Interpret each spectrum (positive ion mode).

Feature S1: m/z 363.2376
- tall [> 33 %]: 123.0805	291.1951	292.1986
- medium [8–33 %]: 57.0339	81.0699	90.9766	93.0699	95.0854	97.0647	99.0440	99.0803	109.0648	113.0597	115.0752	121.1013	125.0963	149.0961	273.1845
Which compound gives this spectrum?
Ion C18H35O7+, likely [M+H]+ of C18H34O7; structure open. Estimated probability 0.91. Elutes at 189 s.
Fragment ions: 57.0339 = C3H5O+ | 81.0699 = C6H9+ | 93.0699 = C7H9+ | 95.0854 = C7H11+ | 97.0647 = C6H9O+ | 99.0440 = C5H7O2+ | 99.0803 = C6H11O+ | 109.0648 = C7H9O+ | 113.0597 = C6H9O2+ | 115.0752 = C6H11O2+ | 123.0805 = C8H11O+ | 125.0963 = C8H13O+ | 149.0961 = C10H13O+ | 273.1845 = C18H25O2+ | 291.1951 = C18H27O3+

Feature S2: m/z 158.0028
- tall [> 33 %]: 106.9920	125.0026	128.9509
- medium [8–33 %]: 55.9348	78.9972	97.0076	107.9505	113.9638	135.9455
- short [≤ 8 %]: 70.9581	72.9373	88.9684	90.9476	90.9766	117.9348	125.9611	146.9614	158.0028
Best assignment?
Unassigned. Elutes at 86 s.

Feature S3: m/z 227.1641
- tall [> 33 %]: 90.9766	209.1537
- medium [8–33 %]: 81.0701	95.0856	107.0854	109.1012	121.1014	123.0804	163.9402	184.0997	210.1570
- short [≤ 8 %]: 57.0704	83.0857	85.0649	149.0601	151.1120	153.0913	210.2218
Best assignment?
Ion C13H23O3+, likely [M+H]+ of C13H22O3; structure open. Estimated probability 0.95. Elutes at 170 s.
Fragment ions: 57.0704 = C4H9+ | 81.0701 = C6H9+ | 83.0857 = C6H11+ | 85.0649 = C5H9O+ | 95.0856 = C7H11+ | 107.0854 = C8H11+ | 109.1012 = C8H13+ | 123.0804 = C8H11O+ | 151.1120 = C10H15O+ | 153.0913 = C9H13O2+ | 209.1537 = C13H21O2+

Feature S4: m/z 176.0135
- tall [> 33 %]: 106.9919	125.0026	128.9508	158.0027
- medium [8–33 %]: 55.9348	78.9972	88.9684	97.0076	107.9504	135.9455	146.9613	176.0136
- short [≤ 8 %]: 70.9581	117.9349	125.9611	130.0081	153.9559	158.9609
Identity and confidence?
No annotation. Elutes at 110 s.

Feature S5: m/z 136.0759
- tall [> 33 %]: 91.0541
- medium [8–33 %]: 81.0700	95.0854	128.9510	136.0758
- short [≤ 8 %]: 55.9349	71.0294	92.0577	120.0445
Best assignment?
The ion is C8H10NO+. Estimated probability 0.99. Elutes at 127 s.
Fragment ions: 81.0700 = C6H9+ | 91.0541 = C7H7+ | 120.0445 = C7H6NO+ | 136.0758 = C8H10NO+ precursor

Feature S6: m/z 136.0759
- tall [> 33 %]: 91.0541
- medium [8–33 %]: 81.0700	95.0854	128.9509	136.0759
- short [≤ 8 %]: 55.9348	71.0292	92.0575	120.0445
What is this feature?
The ion is C8H10NO+. Class: Benzene and substituted derivatives. Estimated probability 0.99. Elutes at 96 s.
Fragment ions: 81.0700 = C6H9+ | 91.0541 = C7H7+ | 120.0445 = C7H6NO+ | 136.0759 = C8H10NO+ precursor

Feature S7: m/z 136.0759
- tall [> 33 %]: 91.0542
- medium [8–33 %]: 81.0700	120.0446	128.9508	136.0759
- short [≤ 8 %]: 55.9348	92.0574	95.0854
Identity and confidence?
The ion is C8H10NO+. Class: Benzene and substituted derivatives. Estimated probability 0.99. Elutes at 106 s.
Fragment ions: 81.0700 = C6H9+ | 91.0542 = C7H7+ | 120.0446 = C7H6NO+ | 136.0759 = C8H10NO+ precursor

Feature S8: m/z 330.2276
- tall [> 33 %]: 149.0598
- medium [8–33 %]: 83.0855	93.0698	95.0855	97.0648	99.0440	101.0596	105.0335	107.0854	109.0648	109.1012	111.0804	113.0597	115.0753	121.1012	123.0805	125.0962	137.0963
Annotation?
Ion C17H32NO5+, likely [M+NH4]+ of C17H28O5; structure open. Estimated probability 0.94. Elutes at 189 s.
Fragment ions: 83.0855 = C6H11+ | 93.0698 = C7H9+ | 95.0855 = C7H11+ | 97.0648 = C6H9O+ | 99.0440 = C5H7O2+ | 101.0596 = C5H9O2+ | 105.0335 = C7H5O+ | 107.0854 = C8H11+ | 109.0648 = C7H9O+ | 109.1012 = C8H13+ | 111.0804 = C7H11O+ | 113.0597 = C6H9O2+ | 115.0753 = C6H11O2+ | 123.0805 = C8H11O+ | 125.0962 = C8H13O+ | 137.0963 = C9H13O+ | 149.0598 = C9H9O2+

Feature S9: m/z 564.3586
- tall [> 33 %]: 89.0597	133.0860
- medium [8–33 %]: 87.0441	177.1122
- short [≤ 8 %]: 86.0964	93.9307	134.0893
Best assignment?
dodecaethylene glycol, OCCOCCOCCOCCOCCOCCOCCOCCOCCOCCOCCOCCO; C24H50O13, [M+NH4]+. No standard was run. Class: Organooxygen compounds. Estimated probability 0.95. Elutes at 148 s.
Fragment ions: 87.0441 = C4H7O2+ | 89.0597 = C4H9O2+ (piece *CCOCCO) | 133.0860 = C6H13O3+ (piece *CCOCCOCCO) | 177.1122 = C8H17O4+ (piece *CCOCCOCCOCCO)
Ranked candidates for C24H50O13 [M+NH4]+: dodecaethylene glycol, OCCOCCOCCOCCOCCOCCOCCOCCOCCOCCOCCOCCO, p=0.95 | other, p=0.05

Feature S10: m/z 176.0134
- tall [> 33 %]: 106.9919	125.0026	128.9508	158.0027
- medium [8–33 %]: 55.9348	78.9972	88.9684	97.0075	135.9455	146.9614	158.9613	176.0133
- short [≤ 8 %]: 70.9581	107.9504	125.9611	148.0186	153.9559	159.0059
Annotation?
No annotation. Elutes at 121 s.

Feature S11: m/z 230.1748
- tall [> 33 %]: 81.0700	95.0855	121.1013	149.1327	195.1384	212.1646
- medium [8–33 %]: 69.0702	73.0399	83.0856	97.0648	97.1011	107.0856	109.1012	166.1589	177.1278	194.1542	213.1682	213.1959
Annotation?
The ion is C12H24NO3+. Estimated probability 0.99. Elutes at 180 s.
Fragment ions: 69.0702 = C5H9+ | 81.0700 = C6H9+ | 83.0856 = C6H11+ | 95.0855 = C7H11+ | 97.0648 = C6H9O+ | 97.1011 = C7H13+ | 107.0856 = C8H11+ | 109.1012 = C8H13+ | 149.1327 = C11H17+ | 166.1589 = C11H20N+ | 177.1278 = C12H17O+ | 194.1542 = C12H20NO+ | 195.1384 = C12H19O2+ | 212.1646 = C12H22NO2+

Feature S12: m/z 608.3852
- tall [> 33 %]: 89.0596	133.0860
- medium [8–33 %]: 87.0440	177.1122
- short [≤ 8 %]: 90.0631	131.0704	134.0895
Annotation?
HO-PEG13-OH, OCCOCCOCCOCCOCCOCCOCCOCCOCCOCCOCCOCCOCCO; C26H54O14, [M+NH4]+. No standard was run. Class: Organooxygen compounds. Estimated probability 0.96. Elutes at 149 s.
Fragment ions: 87.0440 = C4H7O2+ | 89.0596 = C4H9O2+ (piece *CCOCCO) | 133.0860 = C6H13O3+ (piece *CCOCCOCCO) | 177.1122 = C8H17O4+ (piece *CCOCCOCCOCCO)
Ranked candidates for C26H54O14 [M+NH4]+: HO-PEG13-OH, OCCOCCOCCOCCOCCOCCOCCOCCOCCOCCOCCOCCOCCO, p=0.96 | other, p=0.04

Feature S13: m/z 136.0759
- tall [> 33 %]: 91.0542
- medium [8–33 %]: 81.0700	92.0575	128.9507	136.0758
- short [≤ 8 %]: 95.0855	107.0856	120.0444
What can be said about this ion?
The ion is C8H10NO+. Class: Benzene and substituted derivatives. Estimated probability 0.99. Elutes at 86 s.
Fragment ions: 81.0700 = C6H9+ | 91.0542 = C7H7+ | 120.0444 = C7H6NO+ | 136.0758 = C8H10NO+ precursor

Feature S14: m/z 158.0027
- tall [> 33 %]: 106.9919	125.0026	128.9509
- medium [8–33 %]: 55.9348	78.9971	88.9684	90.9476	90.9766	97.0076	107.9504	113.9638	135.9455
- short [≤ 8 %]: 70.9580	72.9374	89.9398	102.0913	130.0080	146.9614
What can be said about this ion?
No annotation. Elutes at 107 s.

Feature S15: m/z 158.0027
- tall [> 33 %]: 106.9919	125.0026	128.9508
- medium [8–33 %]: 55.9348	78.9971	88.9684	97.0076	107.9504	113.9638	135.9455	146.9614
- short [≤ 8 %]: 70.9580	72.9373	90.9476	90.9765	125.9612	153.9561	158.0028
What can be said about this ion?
Unassigned. Elutes at 66 s.

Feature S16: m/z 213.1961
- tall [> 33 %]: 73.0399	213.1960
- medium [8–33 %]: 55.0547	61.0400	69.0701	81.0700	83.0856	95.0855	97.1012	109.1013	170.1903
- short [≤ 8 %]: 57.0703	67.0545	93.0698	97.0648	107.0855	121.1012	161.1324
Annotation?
Tentative composition C12H25N2O+. Estimated probability 0.87. Elutes at 184 s.
Fragment ions: 55.0547 = C4H7+ | 57.0703 = C4H9+ | 67.0545 = C5H7+ | 69.0701 = C5H9+ | 73.0399 = C2H5N2O+ | 81.0700 = C6H9+ | 83.0856 = C6H11+ | 93.0698 = C7H9+ | 95.0855 = C7H11+ | 97.0648 = C6H9O+ | 97.1012 = C7H13+ | 107.0855 = C8H11+ | 109.1013 = C8H13+ | 170.1903 = C11H24N+ | 213.1960 = C12H25N2O+ precursor

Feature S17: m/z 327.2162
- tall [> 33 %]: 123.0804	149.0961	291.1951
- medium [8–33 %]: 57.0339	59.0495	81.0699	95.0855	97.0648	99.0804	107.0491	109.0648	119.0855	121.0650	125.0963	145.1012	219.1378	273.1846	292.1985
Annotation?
Ion C18H31O5+, likely [M+H]+ of C18H30O5; structure open. Estimated probability 0.84. Elutes at 187 s.
Fragment ions: 57.0339 = C3H5O+ | 59.0495 = C3H7O+ | 81.0699 = C6H9+ | 95.0855 = C7H11+ | 97.0648 = C6H9O+ | 99.0804 = C6H11O+ | 107.0491 = C7H7O+ | 109.0648 = C7H9O+ | 119.0855 = C9H11+ | 121.0650 = C8H9O+ | 123.0804 = C8H11O+ | 125.0963 = C8H13O+ | 145.1012 = C11H13+ | 149.0961 = C10H13O+ | 273.1846 = C18H25O2+ | 291.1951 = C18H27O3+

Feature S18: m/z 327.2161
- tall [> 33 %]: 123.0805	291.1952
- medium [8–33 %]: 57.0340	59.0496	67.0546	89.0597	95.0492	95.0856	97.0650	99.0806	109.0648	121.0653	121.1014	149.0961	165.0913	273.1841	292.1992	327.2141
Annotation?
Ion C18H31O5+, likely [M+H]+ of C18H30O5; structure open. Estimated probability 0.79. Elutes at 176 s.
Fragment ions: 57.0340 = C3H5O+ | 59.0496 = C3H7O+ | 67.0546 = C5H7+ | 95.0492 = C6H7O+ | 95.0856 = C7H11+ | 97.0650 = C6H9O+ | 99.0806 = C6H11O+ | 109.0648 = C7H9O+ | 121.0653 = C8H9O+ | 123.0805 = C8H11O+ | 149.0961 = C10H13O+ | 165.0913 = C10H13O2+ | 273.1841 = C18H25O2+ | 291.1952 = C18H27O3+ | 327.2141 = C18H31O5+ precursor

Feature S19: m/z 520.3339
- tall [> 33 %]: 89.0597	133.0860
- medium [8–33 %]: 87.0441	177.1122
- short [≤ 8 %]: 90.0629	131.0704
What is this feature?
C22H46O12, seen as [M+NH4]+. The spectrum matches undecaethylene glycol, OCCOCCOCCOCCOCCOCCOCCOCCOCCOCCOCCO (MSI level 2). No standard was run, so an isomer is possible. Elutes at 159 s.
Fragment ions: 87.0441 = C4H7O2+ | 89.0597 = C4H9O2+ (piece *CCOCCO) | 131.0704 = C6H11O3+ | 133.0860 = C6H13O3+ (piece *CCOCCOCCO) | 177.1122 = C8H17O4+ (piece *CCOCCOCCOCCO)

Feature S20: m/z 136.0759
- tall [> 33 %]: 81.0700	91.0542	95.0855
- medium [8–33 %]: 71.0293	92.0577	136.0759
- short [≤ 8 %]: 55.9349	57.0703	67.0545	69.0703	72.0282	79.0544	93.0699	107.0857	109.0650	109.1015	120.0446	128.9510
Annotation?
The ion is C8H10NO+. Estimated probability 0.97. Elutes at 159 s.
Fragment ions: 67.0545 = C5H7+ | 69.0703 = C5H9+ | 79.0544 = C6H7+ | 81.0700 = C6H9+ | 91.0542 = C7H7+ | 93.0699 = C7H9+ | 120.0446 = C7H6NO+ | 136.0759 = C8H10NO+ precursor

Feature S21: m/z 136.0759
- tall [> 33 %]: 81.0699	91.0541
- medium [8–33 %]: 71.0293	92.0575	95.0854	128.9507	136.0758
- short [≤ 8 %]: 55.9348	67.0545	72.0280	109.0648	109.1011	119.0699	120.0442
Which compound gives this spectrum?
The ion is C8H10NO+. Estimated probability 1.00. Elutes at 137 s.
Fragment ions: 81.0699 = C6H9+ | 91.0541 = C7H7+ | 120.0442 = C7H6NO+ | 136.0758 = C8H10NO+ precursor

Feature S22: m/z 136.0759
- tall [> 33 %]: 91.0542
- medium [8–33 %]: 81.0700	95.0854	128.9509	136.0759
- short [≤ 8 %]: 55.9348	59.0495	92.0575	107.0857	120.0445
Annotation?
The ion is C8H10NO+. Class: Benzene and substituted derivatives. Estimated probability 0.99. Elutes at 117 s.
Fragment ions: 81.0700 = C6H9+ | 91.0542 = C7H7+ | 120.0445 = C7H6NO+ | 136.0759 = C8H10NO+ precursor

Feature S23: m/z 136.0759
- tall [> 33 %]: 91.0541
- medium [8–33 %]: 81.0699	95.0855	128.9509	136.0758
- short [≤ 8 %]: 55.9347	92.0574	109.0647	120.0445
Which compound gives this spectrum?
The ion is C8H10NO+. Class: Benzene and substituted derivatives. Estimated probability 0.99. Elutes at 55 s.
Fragment ions: 81.0699 = C6H9+ | 91.0541 = C7H7+ | 120.0445 = C7H6NO+ | 136.0758 = C8H10NO+ precursor

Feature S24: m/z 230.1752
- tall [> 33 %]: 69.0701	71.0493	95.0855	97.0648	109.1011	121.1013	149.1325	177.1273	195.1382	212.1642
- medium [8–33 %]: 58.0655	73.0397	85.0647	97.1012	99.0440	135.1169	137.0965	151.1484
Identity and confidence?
The ion is C12H24NO3+. Estimated probability 0.99. Elutes at 162 s.
Fragment ions: 69.0701 = C5H9+ | 71.0493 = C4H7O+ | 85.0647 = C5H9O+ | 95.0855 = C7H11+ | 97.0648 = C6H9O+ | 97.1012 = C7H13+ | 99.0440 = C5H7O2+ | 109.1011 = C8H13+ | 135.1169 = C10H15+ | 137.0965 = C9H13O+ | 149.1325 = C11H17+ | 151.1484 = C11H19+ | 177.1273 = C12H17O+ | 195.1382 = C12H19O2+ | 212.1642 = C12H22NO2+

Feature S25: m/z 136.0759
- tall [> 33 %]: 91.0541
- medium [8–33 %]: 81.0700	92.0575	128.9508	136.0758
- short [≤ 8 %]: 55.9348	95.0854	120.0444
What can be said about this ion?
The ion is C8H10NO+. Estimated probability 0.99. Elutes at 76 s.
Fragment ions: 81.0700 = C6H9+ | 91.0541 = C7H7+ | 120.0444 = C7H6NO+ | 136.0758 = C8H10NO+ precursor

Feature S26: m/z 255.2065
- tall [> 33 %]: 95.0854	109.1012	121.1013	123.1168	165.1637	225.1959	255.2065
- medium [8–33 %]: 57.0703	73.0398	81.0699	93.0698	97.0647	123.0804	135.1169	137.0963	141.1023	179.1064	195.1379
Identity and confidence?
Tentative composition C14H27N2O2+. Estimated probability 0.81. Elutes at 186 s.
Fragment ions: 57.0703 = C4H9+ | 73.0398 = C2H5N2O+ | 81.0699 = C6H9+ | 93.0698 = C7H9+ | 95.0854 = C7H11+ | 97.0647 = C6H9O+ | 109.1012 = C8H13+ | 123.0804 = C8H11O+ | 135.1169 = C10H15+ | 137.0963 = C9H13O+ | 141.1023 = C7H13N2O+ | 165.1637 = C12H21+ | 195.1379 = C12H19O2+ | 225.1959 = C13H25N2O+ | 255.2065 = C14H27N2O2+ precursor

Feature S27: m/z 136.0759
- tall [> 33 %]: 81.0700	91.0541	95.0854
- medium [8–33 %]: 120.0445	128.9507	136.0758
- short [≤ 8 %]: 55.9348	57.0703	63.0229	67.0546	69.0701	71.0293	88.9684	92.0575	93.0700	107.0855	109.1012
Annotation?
The ion is C8H10NO+. Estimated probability 0.97. Elutes at 148 s.
Fragment ions: 63.0229 = C5H3+ | 67.0546 = C5H7+ | 69.0701 = C5H9+ | 81.0700 = C6H9+ | 91.0541 = C7H7+ | 120.0445 = C7H6NO+ | 136.0758 = C8H10NO+ precursor

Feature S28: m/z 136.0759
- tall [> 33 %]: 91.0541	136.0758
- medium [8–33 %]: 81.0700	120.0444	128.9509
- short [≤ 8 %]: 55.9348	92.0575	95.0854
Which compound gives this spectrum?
The ion is C8H10NO+. Estimated probability 0.99. Elutes at 65 s.
Fragment ions: 81.0700 = C6H9+ | 91.0541 = C7H7+ | 120.0444 = C7H6NO+ | 136.0758 = C8H10NO+ precursor

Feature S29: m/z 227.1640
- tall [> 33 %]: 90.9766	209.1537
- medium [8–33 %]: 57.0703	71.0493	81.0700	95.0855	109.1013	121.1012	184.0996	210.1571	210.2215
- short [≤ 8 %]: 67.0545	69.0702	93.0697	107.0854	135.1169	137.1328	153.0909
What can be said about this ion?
Ion C13H23O3+, likely [M+H]+ of C13H22O3; structure open. Estimated probability 0.95. Elutes at 181 s.
Fragment ions: 57.0703 = C4H9+ | 67.0545 = C5H7+ | 69.0702 = C5H9+ | 71.0493 = C4H7O+ | 81.0700 = C6H9+ | 93.0697 = C7H9+ | 95.0855 = C7H11+ | 107.0854 = C8H11+ | 109.1013 = C8H13+ | 135.1169 = C10H15+ | 137.1328 = C10H17+ | 153.0909 = C9H13O2+ | 209.1537 = C13H21O2+

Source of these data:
Mass spectrometer: Q Exactive
Run type: blank
Dataset: Mice GI lumen contents
